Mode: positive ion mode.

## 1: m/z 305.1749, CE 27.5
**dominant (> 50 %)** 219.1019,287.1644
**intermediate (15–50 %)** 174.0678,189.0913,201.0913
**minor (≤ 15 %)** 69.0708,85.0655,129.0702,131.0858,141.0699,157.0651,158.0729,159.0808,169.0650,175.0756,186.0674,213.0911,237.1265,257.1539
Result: Composition C18H25O4+; not identified further. (p = 0.99).
Fragment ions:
  m/z 69.0708 C5H9+
  m/z 85.0655 C5H9O+
  m/z 129.0702 C10H9+ loss of C8H16O4
  m/z 131.0858 C10H11+ loss of C8H14O4
  m/z 141.0699 C11H9+ loss of C7H16O4
  m/z 157.0651 C11H9O+ loss of C7H16O3
  m/z 159.0808 C11H11O+ loss of C7H14O3
  m/z 174.0678 C11H10O2+•
  m/z 175.0756 C11H11O2+ loss of C7H14O2
  m/z 189.0913 C12H13O2+ loss of C6H12O2
  m/z 201.0913 C13H13O2+ loss of C5H12O2
  m/z 219.1019 C13H15O3+ loss of C5H10O
  m/z 257.1539 C17H21O2+ loss of CH4O2
  m/z 287.1644 C18H23O3+ loss of H2O

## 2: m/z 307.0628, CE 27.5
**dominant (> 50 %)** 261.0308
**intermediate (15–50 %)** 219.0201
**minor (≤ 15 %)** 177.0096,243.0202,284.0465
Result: No confident match or formula.

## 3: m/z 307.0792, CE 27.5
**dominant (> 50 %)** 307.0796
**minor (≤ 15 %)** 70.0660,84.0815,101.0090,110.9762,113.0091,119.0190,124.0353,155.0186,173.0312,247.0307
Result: Unassigned.

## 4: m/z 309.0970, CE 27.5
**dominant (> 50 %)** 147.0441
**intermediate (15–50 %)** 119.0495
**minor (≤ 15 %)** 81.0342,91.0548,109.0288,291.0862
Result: Composition C15H17O7+; not identified further. Class: Cinnamic acids and derivatives. (p = 1.00).
Fragment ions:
  m/z 81.0342 C5H5O+
  m/z 91.0548 C7H7+
  m/z 109.0288 C6H5O2+
  m/z 119.0495 C8H7O+ loss of C7H10O6
  m/z 147.0441 C9H7O2+ loss of C6H10O5
  m/z 291.0862 C15H15O6+ loss of H2O

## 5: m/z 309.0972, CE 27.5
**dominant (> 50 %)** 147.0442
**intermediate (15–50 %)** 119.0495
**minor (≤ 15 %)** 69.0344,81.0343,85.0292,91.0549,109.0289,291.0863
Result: Composition C15H17O7+; not identified further. Class: Cinnamic acids and derivatives. (p = 1.00).
Fragment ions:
  m/z 69.0344 C4H5O+
  m/z 81.0343 C5H5O+
  m/z 85.0292 C4H5O2+
  m/z 91.0549 C7H7+
  m/z 109.0289 C6H5O2+
  m/z 119.0495 C8H7O+ loss of C7H10O6
  m/z 147.0442 C9H7O2+ loss of C6H10O5
  m/z 291.0863 C15H15O6+ loss of H2O

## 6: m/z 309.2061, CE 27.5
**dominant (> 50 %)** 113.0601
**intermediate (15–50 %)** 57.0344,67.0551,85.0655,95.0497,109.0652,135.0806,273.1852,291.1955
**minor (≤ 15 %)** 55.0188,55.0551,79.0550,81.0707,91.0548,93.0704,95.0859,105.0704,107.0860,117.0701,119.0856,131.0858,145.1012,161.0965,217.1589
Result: Composition C18H29O4+; not identified further. (p = 0.97).
Chance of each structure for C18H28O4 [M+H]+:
  9-L1-PhytoP (LMFA02030005), CCC1=C(C=CC(O)CCCCCCCC(=O)O)CCC1=O, p=11%
  none of these, p=89%
Fragment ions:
  m/z 55.0188 C3H3O+
  m/z 55.0551 C4H7+
  m/z 57.0344 C3H5O+
  m/z 67.0551 C5H7+
  m/z 79.0550 C6H7+
  m/z 81.0707 C6H9+
  m/z 85.0655 C5H9O+
  m/z 91.0548 C7H7+
  m/z 93.0704 C7H9+
  m/z 95.0497 C6H7O+
  m/z 95.0859 C7H11+
  m/z 105.0704 C8H9+
  m/z 107.0860 C8H11+
  m/z 109.0652 C7H9O+
  m/z 113.0601 C6H9O2+ loss of C12H20O2
  m/z 117.0701 C9H9+ loss of C9H20O4
  m/z 119.0856 C9H11+ loss of C9H18O4
  m/z 131.0858 C10H11+ loss of C8H18O4
  m/z 135.0806 C9H11O+ loss of C9H18O3
  m/z 145.1012 C11H13+ loss of C7H16O4
  m/z 161.0965 C11H13O+ loss of C7H16O3
  m/z 217.1589 C15H21O+ loss of C3H8O3
  m/z 273.1852 C18H25O2+ loss of 2 H2O
  m/z 291.1955 C18H27O3+ loss of H2O

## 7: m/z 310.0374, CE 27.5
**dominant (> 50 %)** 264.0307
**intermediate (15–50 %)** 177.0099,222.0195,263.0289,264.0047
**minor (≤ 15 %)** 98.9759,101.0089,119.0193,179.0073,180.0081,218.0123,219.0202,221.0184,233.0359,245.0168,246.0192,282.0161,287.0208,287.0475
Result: Unassigned.

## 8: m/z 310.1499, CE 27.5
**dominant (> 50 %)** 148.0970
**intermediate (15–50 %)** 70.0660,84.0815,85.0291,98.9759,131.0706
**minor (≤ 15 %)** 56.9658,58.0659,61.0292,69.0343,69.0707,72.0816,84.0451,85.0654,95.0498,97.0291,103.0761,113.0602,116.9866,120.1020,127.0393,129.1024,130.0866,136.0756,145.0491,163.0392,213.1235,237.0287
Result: Composition C12H24NO8+; not identified further. (p = 0.97).
Fragment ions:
  m/z 61.0292 C2H5O2+
  m/z 69.0343 C4H5O+
  m/z 69.0707 C5H9+
  m/z 85.0291 C4H5O2+
  m/z 85.0654 C5H9O+
  m/z 95.0498 C6H7O+
  m/z 97.0291 C5H5O2+
  m/z 103.0761 C5H11O2+
  m/z 113.0602 C6H9O2+ loss of C6H15NO6
  m/z 127.0393 C6H7O3+ loss of C6H17NO5
  m/z 131.0706 C6H11O3+ loss of C6H13NO5
  m/z 145.0491 C6H9O4+ loss of C6H15NO4
  m/z 163.0392 C9H7O3+ loss of C3H17NO5

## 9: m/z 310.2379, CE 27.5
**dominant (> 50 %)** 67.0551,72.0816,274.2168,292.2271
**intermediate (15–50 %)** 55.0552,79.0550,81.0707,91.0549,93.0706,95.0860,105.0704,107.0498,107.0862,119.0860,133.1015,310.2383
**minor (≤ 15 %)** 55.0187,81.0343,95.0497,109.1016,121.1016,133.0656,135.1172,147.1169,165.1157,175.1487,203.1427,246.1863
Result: Ion C18H32NO3+, likely [M+H]+ of C18H31NO3; structure open. (p = 0.91).
Chance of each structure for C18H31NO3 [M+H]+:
  CCCC(O)CC=CCCC=CC=CC(=O)NCC(C)(C)O (in silico), p=9%
  CCCCCC=CC=CC=CC(O)CC(=O)NCC(C)(C)O (in silico), p=3%
  none of these, p=88%
Fragment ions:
  m/z 55.0187 C3H3O+
  m/z 55.0552 C4H7+
  m/z 67.0551 C5H7+
  m/z 72.0816 C4H10N+
  m/z 79.0550 C6H7+
  m/z 81.0343 C5H5O+
  m/z 81.0707 C6H9+
  m/z 91.0549 C7H7+
  m/z 93.0706 C7H9+
  m/z 95.0497 C6H7O+
  m/z 95.0860 C7H11+
  m/z 105.0704 C8H9+
  m/z 107.0498 C7H7O+
  m/z 107.0862 C8H11+
  m/z 109.1016 C8H13+
  m/z 119.0860 C9H11+ loss of C9H21NO3
  m/z 121.1016 C9H13+ loss of C9H19NO3
  m/z 133.0656 C9H9O+ loss of C9H23NO2
  m/z 133.1015 C10H13+ loss of C8H19NO3
  m/z 135.1172 C10H15+ loss of C8H17NO3
  m/z 147.1169 C11H15+ loss of C7H17NO3
  m/z 165.1157 C10H15NO+•
  m/z 175.1487 C13H19+ loss of C5H13NO3
  m/z 246.1863 C16H24NO+ loss of C2H8O2
  m/z 274.2168 C18H28NO+ loss of 2 H2O
  m/z 292.2271 C18H30NO2+ loss of H2O
  m/z 310.2383 precursor

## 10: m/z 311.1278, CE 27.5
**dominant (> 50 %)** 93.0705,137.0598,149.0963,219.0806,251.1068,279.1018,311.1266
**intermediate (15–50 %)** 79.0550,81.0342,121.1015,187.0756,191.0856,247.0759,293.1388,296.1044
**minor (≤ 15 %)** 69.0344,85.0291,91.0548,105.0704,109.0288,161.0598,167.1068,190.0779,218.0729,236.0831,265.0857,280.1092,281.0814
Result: Not annotated.

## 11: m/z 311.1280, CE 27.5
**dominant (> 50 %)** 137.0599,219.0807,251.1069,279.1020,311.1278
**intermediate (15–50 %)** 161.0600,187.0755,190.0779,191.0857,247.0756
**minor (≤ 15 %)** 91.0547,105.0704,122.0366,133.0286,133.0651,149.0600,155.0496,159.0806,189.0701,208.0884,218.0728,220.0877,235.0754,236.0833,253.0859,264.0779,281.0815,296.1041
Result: Composition C19H19O4+; not identified further. (p = 1.00).
Fragment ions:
  m/z 91.0547 C7H7+
  m/z 105.0704 C8H9+
  m/z 122.0366 C7H6O2+•
  m/z 133.0286 C8H5O2+ loss of C11H14O2
  m/z 133.0651 C9H9O+ loss of C10H10O3
  m/z 137.0599 C8H9O2+ loss of C11H10O2
  m/z 149.0600 C9H9O2+ loss of C10H10O2
  m/z 155.0496 C11H7O+ loss of C8H12O3
  m/z 159.0806 C11H11O+ loss of C8H8O3
  m/z 161.0600 C10H9O2+ loss of C9H10O2
  m/z 187.0755 C12H11O2+ loss of C7H8O2
  m/z 189.0701 C15H9+ loss of C4H10O4
  m/z 190.0779 C15H10+•
  m/z 191.0857 C15H11+ loss of C4H8O4
  m/z 218.0728 C16H10O+•
  m/z 219.0807 C16H11O+ loss of C3H8O3
  m/z 235.0754 C16H11O2+ loss of C3H8O2
  m/z 236.0833 C16H12O2+•
  m/z 247.0756 C17H11O2+ loss of C2H8O2
  m/z 251.1069 C17H15O2+ loss of C2H4O2
  m/z 253.0859 C16H13O3+ loss of C3H6O
  m/z 279.1020 C18H15O3+ loss of CH4O
  m/z 281.0815 C17H13O4+ loss of C2H6
  m/z 296.1041 C18H16O4+•
  m/z 311.1278 precursor

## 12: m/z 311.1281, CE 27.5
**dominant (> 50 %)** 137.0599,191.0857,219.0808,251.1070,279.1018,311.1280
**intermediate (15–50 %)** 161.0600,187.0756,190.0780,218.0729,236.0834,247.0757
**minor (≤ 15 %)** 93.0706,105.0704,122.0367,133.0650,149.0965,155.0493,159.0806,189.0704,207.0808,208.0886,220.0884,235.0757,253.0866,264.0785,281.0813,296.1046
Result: Composition C19H19O4+; not identified further. (p = 1.00).
Fragment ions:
  m/z 93.0706 C7H9+
  m/z 105.0704 C8H9+
  m/z 122.0367 C7H6O2+•
  m/z 133.0650 C9H9O+ loss of C10H10O3
  m/z 137.0599 C8H9O2+ loss of C11H10O2
  m/z 149.0965 C10H13O+ loss of C9H6O3
  m/z 155.0493 C11H7O+ loss of C8H12O3
  m/z 159.0806 C11H11O+ loss of C8H8O3
  m/z 161.0600 C10H9O2+ loss of C9H10O2
  m/z 187.0756 C12H11O2+ loss of C7H8O2
  m/z 189.0704 C15H9+ loss of C4H10O4
  m/z 190.0780 C15H10+•
  m/z 191.0857 C15H11+ loss of C4H8O4
  m/z 207.0808 C15H11O+ loss of C4H8O3
  m/z 218.0729 C16H10O+•
  m/z 219.0808 C16H11O+ loss of C3H8O3
  m/z 235.0757 C16H11O2+ loss of C3H8O2
  m/z 236.0834 C16H12O2+•
  m/z 247.0757 C17H11O2+ loss of C2H8O2
  m/z 251.1070 C17H15O2+ loss of C2H4O2
  m/z 253.0866 C16H13O3+ loss of C3H6O
  m/z 279.1018 C18H15O3+ loss of CH4O
  m/z 281.0813 C17H13O4+ loss of C2H6
  m/z 296.1046 C18H16O4+•
  m/z 311.1280 precursor

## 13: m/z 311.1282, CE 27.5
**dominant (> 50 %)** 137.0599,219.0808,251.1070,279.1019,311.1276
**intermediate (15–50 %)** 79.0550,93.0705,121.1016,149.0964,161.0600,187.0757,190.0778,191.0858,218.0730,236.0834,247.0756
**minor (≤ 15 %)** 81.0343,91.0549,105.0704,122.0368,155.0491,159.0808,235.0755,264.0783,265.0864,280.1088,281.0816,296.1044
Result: Composition C19H19O4+; not identified further. (p = 1.00).
Fragment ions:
  m/z 79.0550 C6H7+
  m/z 81.0343 C5H5O+
  m/z 91.0549 C7H7+
  m/z 93.0705 C7H9+
  m/z 105.0704 C8H9+
  m/z 121.1016 C9H13+ loss of C10H6O4
  m/z 122.0368 C7H6O2+•
  m/z 137.0599 C8H9O2+ loss of C11H10O2
  m/z 149.0964 C10H13O+ loss of C9H6O3
  m/z 155.0491 C11H7O+ loss of C8H12O3
  m/z 159.0808 C11H11O+ loss of C8H8O3
  m/z 161.0600 C10H9O2+ loss of C9H10O2
  m/z 187.0757 C12H11O2+ loss of C7H8O2
  m/z 190.0778 C15H10+•
  m/z 191.0858 C15H11+ loss of C4H8O4
  m/z 218.0730 C16H10O+•
  m/z 219.0808 C16H11O+ loss of C3H8O3
  m/z 235.0755 C16H11O2+ loss of C3H8O2
  m/z 236.0834 C16H12O2+•
  m/z 247.0756 C17H11O2+ loss of C2H8O2
  m/z 251.1070 C17H15O2+ loss of C2H4O2
  m/z 265.0864 C17H13O3+ loss of C2H6O
  m/z 279.1019 C18H15O3+ loss of CH4O
  m/z 281.0816 C17H13O4+ loss of C2H6
  m/z 296.1044 C18H16O4+•
  m/z 311.1276 precursor

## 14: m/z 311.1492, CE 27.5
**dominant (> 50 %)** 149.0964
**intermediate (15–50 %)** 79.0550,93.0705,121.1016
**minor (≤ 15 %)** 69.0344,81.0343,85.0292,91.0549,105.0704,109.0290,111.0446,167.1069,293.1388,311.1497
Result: Composition C16H23O6+; not identified further. (p = 1.00).
Chance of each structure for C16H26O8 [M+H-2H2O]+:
  CC(C)(O)C1CC=C(C(=O)OCC(O)C(O)C(O)C(O)C=O)CC1, p=9%
  Eucalmaidin a, CC(C)(O)C1CC=C(C(=O)OCC2OC(O)C(O)C(O)C2O)CC1, p=5%
  none of these, p=86%
Fragment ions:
  m/z 69.0344 C4H5O+
  m/z 79.0550 C6H7+
  m/z 81.0343 C5H5O+
  m/z 85.0292 C4H5O2+
  m/z 91.0549 C7H7+
  m/z 93.0705 C7H9+
  m/z 105.0704 C8H9+
  m/z 109.0290 C6H5O2+
  m/z 111.0446 C6H7O2+
  m/z 121.1016 C9H13+ loss of C7H10O6
  m/z 149.0964 C10H13O+ loss of C6H10O5
  m/z 167.1069 C10H15O2+ loss of C6H8O4
  m/z 293.1388 C16H21O5+ loss of H2O
  m/z 311.1497 precursor

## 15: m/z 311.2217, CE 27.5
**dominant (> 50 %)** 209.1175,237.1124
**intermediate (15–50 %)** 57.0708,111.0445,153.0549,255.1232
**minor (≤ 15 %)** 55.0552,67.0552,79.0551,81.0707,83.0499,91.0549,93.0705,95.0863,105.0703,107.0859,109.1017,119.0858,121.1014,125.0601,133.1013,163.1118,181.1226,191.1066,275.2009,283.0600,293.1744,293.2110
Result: Composition C18H31O4+; not identified further. (p = 0.99).
Fragment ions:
  m/z 55.0552 C4H7+
  m/z 57.0708 C4H9+
  m/z 67.0552 C5H7+
  m/z 79.0551 C6H7+
  m/z 81.0707 C6H9+
  m/z 83.0499 C5H7O+
  m/z 91.0549 C7H7+
  m/z 93.0705 C7H9+
  m/z 95.0863 C7H11+
  m/z 105.0703 C8H9+
  m/z 107.0859 C8H11+
  m/z 109.1017 C8H13+
  m/z 111.0445 C6H7O2+
  m/z 119.0858 C9H11+ loss of C9H20O4
  m/z 121.1014 C9H13+ loss of C9H18O4
  m/z 125.0601 C7H9O2+ loss of C11H22O2
  m/z 133.1013 C10H13+ loss of C8H18O4
  m/z 153.0549 C8H9O3+ loss of C10H22O
  m/z 163.1118 C11H15O+ loss of C7H16O3
  m/z 181.1226 C11H17O2+ loss of C7H14O2
  m/z 209.1175 C12H17O3+ loss of C6H14O
  m/z 275.2009 C18H27O2+ loss of 2 H2O
  m/z 293.2110 C18H29O3+ loss of H2O

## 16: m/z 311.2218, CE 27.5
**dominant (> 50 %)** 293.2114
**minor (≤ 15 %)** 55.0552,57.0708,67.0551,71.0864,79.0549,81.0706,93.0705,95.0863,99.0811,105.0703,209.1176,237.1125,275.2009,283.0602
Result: Composition C18H31O4+; not identified further. (p = 1.00).
Fragment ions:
  m/z 55.0552 C4H7+
  m/z 57.0708 C4H9+
  m/z 67.0551 C5H7+
  m/z 71.0864 C5H11+
  m/z 79.0549 C6H7+
  m/z 81.0706 C6H9+
  m/z 93.0705 C7H9+
  m/z 95.0863 C7H11+
  m/z 99.0811 C6H11O+
  m/z 105.0703 C8H9+
  m/z 209.1176 C12H17O3+ loss of C6H14O
  m/z 275.2009 C18H27O2+ loss of 2 H2O
  m/z 293.2114 C18H29O3+ loss of H2O

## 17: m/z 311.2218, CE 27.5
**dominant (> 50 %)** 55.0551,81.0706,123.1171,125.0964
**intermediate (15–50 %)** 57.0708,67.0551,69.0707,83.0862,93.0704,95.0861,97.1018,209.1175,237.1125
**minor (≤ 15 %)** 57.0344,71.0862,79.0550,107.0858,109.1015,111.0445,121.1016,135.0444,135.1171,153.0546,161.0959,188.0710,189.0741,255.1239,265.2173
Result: Composition C18H31O4+; not identified further. (p = 0.96).
Fragment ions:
  m/z 55.0551 C4H7+
  m/z 57.0344 C3H5O+
  m/z 57.0708 C4H9+
  m/z 67.0551 C5H7+
  m/z 69.0707 C5H9+
  m/z 71.0862 C5H11+
  m/z 79.0550 C6H7+
  m/z 81.0706 C6H9+
  m/z 83.0862 C6H11+
  m/z 93.0704 C7H9+
  m/z 95.0861 C7H11+
  m/z 97.1018 C7H13+
  m/z 107.0858 C8H11+
  m/z 109.1015 C8H13+
  m/z 111.0445 C6H7O2+
  m/z 121.1016 C9H13+ loss of C9H18O4
  m/z 123.1171 C9H15+ loss of C9H16O4
  m/z 125.0964 C8H13O+ loss of C10H18O3
  m/z 135.0444 C8H7O2+ loss of C10H24O2
  m/z 135.1171 C10H15+ loss of C8H16O4
  m/z 153.0546 C8H9O3+ loss of C10H22O
  m/z 161.0959 C11H13O+ loss of C7H18O3
  m/z 209.1175 C12H17O3+ loss of C6H14O
  m/z 265.2173 C17H29O2+ loss of CH2O2

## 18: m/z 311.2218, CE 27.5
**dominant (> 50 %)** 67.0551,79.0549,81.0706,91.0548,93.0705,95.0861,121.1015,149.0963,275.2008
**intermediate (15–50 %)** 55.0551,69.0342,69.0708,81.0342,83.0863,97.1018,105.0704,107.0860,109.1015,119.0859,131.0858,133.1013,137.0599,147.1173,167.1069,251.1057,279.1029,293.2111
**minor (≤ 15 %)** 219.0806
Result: Composition C18H31O4+; not identified further. Class: Fatty Acyls. (p = 1.00).
Fragment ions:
  m/z 55.0551 C4H7+
  m/z 67.0551 C5H7+
  m/z 69.0342 C4H5O+
  m/z 69.0708 C5H9+
  m/z 79.0549 C6H7+
  m/z 81.0342 C5H5O+
  m/z 81.0706 C6H9+
  m/z 83.0863 C6H11+
  m/z 91.0548 C7H7+
  m/z 93.0705 C7H9+
  m/z 95.0861 C7H11+
  m/z 97.1018 C7H13+
  m/z 105.0704 C8H9+
  m/z 107.0860 C8H11+
  m/z 109.1015 C8H13+
  m/z 119.0859 C9H11+ loss of C9H20O4
  m/z 121.1015 C9H13+ loss of C9H18O4
  m/z 131.0858 C10H11+ loss of C8H20O4
  m/z 133.1013 C10H13+ loss of C8H18O4
  m/z 137.0599 C8H9O2+ loss of C10H22O2
  m/z 147.1173 C11H15+ loss of C7H16O4
  m/z 149.0963 C10H13O+ loss of C8H18O3
  m/z 167.1069 C10H15O2+ loss of C8H16O2
  m/z 275.2008 C18H27O2+ loss of 2 H2O
  m/z 293.2111 C18H29O3+ loss of H2O

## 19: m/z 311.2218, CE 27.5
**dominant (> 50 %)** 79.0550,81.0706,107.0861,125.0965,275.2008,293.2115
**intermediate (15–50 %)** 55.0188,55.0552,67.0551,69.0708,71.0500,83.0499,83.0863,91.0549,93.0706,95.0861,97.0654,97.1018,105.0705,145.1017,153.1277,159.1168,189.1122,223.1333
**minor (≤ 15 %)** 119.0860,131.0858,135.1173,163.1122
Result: Composition C18H31O4+; not identified further. Class: Fatty Acyls. (p = 1.00).
Fragment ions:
  m/z 55.0188 C3H3O+
  m/z 55.0552 C4H7+
  m/z 67.0551 C5H7+
  m/z 69.0708 C5H9+
  m/z 71.0500 C4H7O+
  m/z 79.0550 C6H7+
  m/z 81.0706 C6H9+
  m/z 83.0499 C5H7O+
  m/z 83.0863 C6H11+
  m/z 91.0549 C7H7+
  m/z 93.0706 C7H9+
  m/z 95.0861 C7H11+
  m/z 97.0654 C6H9O+
  m/z 97.1018 C7H13+
  m/z 105.0705 C8H9+
  m/z 107.0861 C8H11+
  m/z 119.0860 C9H11+ loss of C9H20O4
  m/z 125.0965 C8H13O+ loss of C10H18O3
  m/z 131.0858 C10H11+ loss of C8H20O4
  m/z 135.1173 C10H15+ loss of C8H16O4
  m/z 145.1017 C11H13+ loss of C7H18O4
  m/z 153.1277 C10H17O+ loss of C8H14O3
  m/z 159.1168 C12H15+ loss of C6H16O4
  m/z 163.1122 C11H15O+ loss of C7H16O3
  m/z 189.1122 C9H17O4+ loss of C9H14
  m/z 223.1333 C13H19O3+ loss of C5H12O
  m/z 275.2008 C18H27O2+ loss of 2 H2O
  m/z 293.2115 C18H29O3+ loss of H2O

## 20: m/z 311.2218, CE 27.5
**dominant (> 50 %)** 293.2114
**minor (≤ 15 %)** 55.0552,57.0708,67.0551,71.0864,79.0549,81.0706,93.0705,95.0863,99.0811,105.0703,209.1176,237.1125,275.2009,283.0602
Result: Composition C18H31O4+; not identified further. (p = 1.00).
Fragment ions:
  m/z 55.0552 C4H7+
  m/z 57.0708 C4H9+
  m/z 67.0551 C5H7+
  m/z 71.0864 C5H11+
  m/z 79.0549 C6H7+
  m/z 81.0706 C6H9+
  m/z 93.0705 C7H9+
  m/z 95.0863 C7H11+
  m/z 99.0811 C6H11O+
  m/z 105.0703 C8H9+
  m/z 209.1176 C12H17O3+ loss of C6H14O
  m/z 275.2009 C18H27O2+ loss of 2 H2O
  m/z 293.2114 C18H29O3+ loss of H2O

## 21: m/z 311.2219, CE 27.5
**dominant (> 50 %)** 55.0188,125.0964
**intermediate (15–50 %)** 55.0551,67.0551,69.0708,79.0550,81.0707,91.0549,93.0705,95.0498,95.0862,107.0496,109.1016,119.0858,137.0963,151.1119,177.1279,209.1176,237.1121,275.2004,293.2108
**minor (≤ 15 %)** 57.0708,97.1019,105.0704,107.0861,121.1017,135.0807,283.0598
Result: Composition C18H31O4+; not identified further. (p = 1.00).
Fragment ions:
  m/z 55.0188 C3H3O+
  m/z 55.0551 C4H7+
  m/z 57.0708 C4H9+
  m/z 67.0551 C5H7+
  m/z 69.0708 C5H9+
  m/z 79.0550 C6H7+
  m/z 81.0707 C6H9+
  m/z 91.0549 C7H7+
  m/z 93.0705 C7H9+
  m/z 95.0498 C6H7O+
  m/z 95.0862 C7H11+
  m/z 97.1019 C7H13+
  m/z 105.0704 C8H9+
  m/z 107.0496 C7H7O+
  m/z 107.0861 C8H11+
  m/z 109.1016 C8H13+
  m/z 119.0858 C9H11+ loss of C9H20O4
  m/z 121.1017 C9H13+ loss of C9H18O4
  m/z 125.0964 C8H13O+ loss of C10H18O3
  m/z 135.0807 C9H11O+ loss of C9H20O3
  m/z 137.0963 C9H13O+ loss of C9H18O3
  m/z 151.1119 C10H15O+ loss of C8H16O3
  m/z 177.1279 C12H17O+ loss of C6H14O3
  m/z 209.1176 C12H17O3+ loss of C6H14O
  m/z 275.2004 C18H27O2+ loss of 2 H2O

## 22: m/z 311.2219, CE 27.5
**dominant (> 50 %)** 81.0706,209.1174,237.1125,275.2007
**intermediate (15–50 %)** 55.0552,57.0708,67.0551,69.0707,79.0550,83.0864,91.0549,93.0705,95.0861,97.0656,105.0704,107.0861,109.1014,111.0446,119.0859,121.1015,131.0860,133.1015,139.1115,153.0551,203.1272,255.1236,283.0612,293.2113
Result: Composition C18H31O4+; not identified further. (p = 0.99).
Fragment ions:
  m/z 55.0552 C4H7+
  m/z 57.0708 C4H9+
  m/z 67.0551 C5H7+
  m/z 69.0707 C5H9+
  m/z 79.0550 C6H7+
  m/z 81.0706 C6H9+
  m/z 83.0864 C6H11+
  m/z 91.0549 C7H7+
  m/z 93.0705 C7H9+
  m/z 95.0861 C7H11+
  m/z 97.0656 C6H9O+
  m/z 105.0704 C8H9+
  m/z 107.0861 C8H11+
  m/z 109.1014 C8H13+
  m/z 111.0446 C6H7O2+
  m/z 119.0859 C9H11+ loss of C9H20O4
  m/z 121.1015 C9H13+ loss of C9H18O4
  m/z 131.0860 C10H11+ loss of C8H20O4
  m/z 133.1015 C10H13+ loss of C8H18O4
  m/z 139.1115 C9H15O+ loss of C9H16O3
  m/z 153.0551 C8H9O3+ loss of C10H22O
  m/z 209.1174 C12H17O3+ loss of C6H14O
  m/z 275.2007 C18H27O2+ loss of 2 H2O
  m/z 293.2113 C18H29O3+ loss of H2O

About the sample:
Organism listed for the study: Zanthoxylum armatum
Acquired on: Q Exactive
Data set: Reference metabolome of Zanthoxylum armatum, several tissues, redundant spectra removed
